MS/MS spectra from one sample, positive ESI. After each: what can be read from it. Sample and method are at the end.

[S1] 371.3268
strong (>30%): 268.264 [C17H34NO+]
medium (5-30%): 85.101 [C6H13+] 91.061 95.085 [C7H11+] 100.086 104.073 109.100 [C8H13+] 187.030 211.213 254.738 269.271 272.084 324.348 354.228
Ion formula C21H43N2O3+; adduct and structure open. Elutes at 6.1 min.

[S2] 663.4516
strong (>30%): 439.200 [C26H32O4P+] 495.264 [C30H40O4P+] 496.268 551.327 [C34H48O4P+] 552.330 607.388 [C38H56O4P+]
medium (5-30%): 383.144 440.206 497.278 [C30H42O4P+] 553.334 599.440 608.391 661.484 663.456 [C42H64O4P+ (precursor)]
C42H63O4P, seen as [M+H]+. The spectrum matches Tris(2,4-di-tert-butylphenyl)phosphate, c1(C(C)(C)C)ccc(OP(=O)(Oc2ccc(C(C)(C)C)cc2C(C)(C)C)Oc2ccc(C(C)(C)C)cc2C(C)(C)C)c(C(C)(C)C)c1 (MSI level 2). Compound class: Organic acids and derivatives > Organic phosphoric acids and derivatives. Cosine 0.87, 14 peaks. Elutes at 9.4 min.

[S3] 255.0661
strong (>30%): 137.023 [C7H5O3+] 145.026 152.061 153.070 [C12H9+] 199.074 [C13H11O2+] 227.071 [C14H11O3+] 255.065 [C15H11O4+ (precursor)]
medium (5-30%): 119.049 [C8H7O+] 155.054 171.080 [C12H11O+] 181.065 [C13H9O+] 197.057 213.102 237.053 [C15H9O3+]
Tentative: Daidzein (C15H10O4, [M+H]+), O=c1c(-c2ccc(O)cc2)coc2cc(O)ccc12, or a close isomer. The isomer Hispidol (O=C1C(=Cc2ccc(O)cc2)Oc2cc(O)ccc21) fits about as well. Elutes at 4.4 min.

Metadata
Species: Stenotrophomonas maltophilia
Mass spectrometer: maXis
Preparation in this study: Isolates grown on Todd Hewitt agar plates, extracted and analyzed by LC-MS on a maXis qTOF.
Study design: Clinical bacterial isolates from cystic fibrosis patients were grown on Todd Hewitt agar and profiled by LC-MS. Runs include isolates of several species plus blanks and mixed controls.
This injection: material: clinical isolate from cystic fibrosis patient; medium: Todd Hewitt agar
Data set: CF Strains Todd Hewitt Agar
